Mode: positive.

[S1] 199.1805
	(72.0449, 6) [C3H6NO+]
	(74.0970, 100) [C4H12N+]
	(83.0859, 7) [C6H11+]
	(100.0760, 27) [C5H10NO+ loss of C6H13N]
	(128.9505, 5)
	(143.0852, 5)
	(146.9613, 5)
	(157.1008, 6)
	(199.1805, 21) [C11H23N2O+ (precursor)]
Assignment: Ion C11H23N2O+, likely [M+H]+ of C11H22N2O; structure open. Likely class: Organic carbonic acids and derivatives. RT = 482 s.
Candidates for C11H22N2O [M+H]+, with the chance of each: 3-cyclohexyl-1,1-diethylurea, CCN(CC)C(=O)NC1CCCCC1, p=0.20 | other, p=0.80

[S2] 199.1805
	(55.0549, 4) [C4H7+]
	(69.0704, 5) [C5H9+]
	(72.0449, 7) [C3H6NO+]
	(74.0970, 100) [C4H12N+]
	(81.0703, 4) [C6H9+]
	(83.0859, 10) [C6H11+]
	(100.0761, 30) [C5H10NO+ loss of C6H13N]
	(118.0732, 8)
	(128.9504, 5)
	(143.0854, 4)
	(199.1812, 24) [C11H23N2O+ (precursor)]
Assignment: Ion C11H23N2O+, likely [M+H]+ of C11H22N2O; structure open. Likely class: Organic carbonic acids and derivatives. RT = 476 s.
Candidates for C11H22N2O [M+H]+, with the chance of each: 3-cyclohexyl-1,1-diethylurea, CCN(CC)C(=O)NC1CCCCC1, p=0.20 | other, p=0.80

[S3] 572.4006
	(59.0498, 100) [C3H7O+]
	(61.9845, 4)
	(74.0970, 15)
	(103.0756, 13) [C5H11O2+]
	(111.8969, 5)
	(117.0915, 10) [C6H13O2+]
	(131.0706, 58) [C6H11O3+]
	(220.9973, 5)
	(221.0166, 8)
Assignment: Ion C27H58NO11+, likely [M+NH4]+ of C27H54O11; structure open. RT = 479 s.
Candidates for C27H54O11 [M+NH4]+, with the chance of each: CC(O)COC(C)COC(C)COC(C)COC(C)COC(C)COC(C)COC(C)COC(C)C(=O)O (in silico), p=0.10 | CC(O)COC(C)COC(C)COC(C)C(=O)OC(C)COC(C)COC(C)COC(C)COC(C)CO, p=0.08 | CC(O)COC(C)COC(C)COC(C)COC(C)COC(C)COC(C)COC(C)COCCC(=O)O, p=0.07 | other, p=0.75

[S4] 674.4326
	(59.0498, 100) [C3H7O+]
	(74.0968, 7)
	(89.0601, 9) [C4H9O2+]
	(103.0390, 9) [C4H7O3+]
	(103.0755, 14) [C5H11O2+]
	(117.0911, 4) [C6H13O2+]
	(131.0705, 62) [C6H11O3+]
	(218.0089, 23)
	(303.3315, 5)
Assignment: Ion formula C31H64NO14+; adduct and structure open. RT = 482 s

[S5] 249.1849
	(59.0498, 13) [C3H7O+]
	(85.0653, 46) [C5H9O+]
	(99.0809, 100) [C6H11O+]
	(105.0339, 19) [C7H5O+]
	(107.0858, 14) [C8H11+]
	(121.1014, 14) [C9H13+]
	(151.1118, 75) [C10H15O+ loss of C6H10O]
	(165.1274, 59) [C11H17O+ loss of C5H8O]
	(189.1640, 12) [C14H21+ loss of C2H4O2]
	(191.1432, 14) [C13H19O+ loss of C3H6O]
	(205.1587, 22) [C14H21O+ loss of C2H4O]
	(217.0447, 14)
	(231.1740, 14) [C16H23O+ loss of H2O]
	(249.1850, 59) [C16H25O2+ (precursor)]
Assignment: Ion formula C16H25O2+; adduct and structure open. RT = 480 s

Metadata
Source given for the study: environmental samples
Instrument: Q Exactive HF
Study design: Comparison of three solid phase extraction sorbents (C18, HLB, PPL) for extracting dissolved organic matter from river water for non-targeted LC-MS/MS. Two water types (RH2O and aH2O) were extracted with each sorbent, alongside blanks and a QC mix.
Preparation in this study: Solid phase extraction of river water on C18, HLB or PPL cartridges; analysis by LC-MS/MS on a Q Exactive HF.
Extract: HLB solid phase extraction
Material: river water dissolved organic matter
Data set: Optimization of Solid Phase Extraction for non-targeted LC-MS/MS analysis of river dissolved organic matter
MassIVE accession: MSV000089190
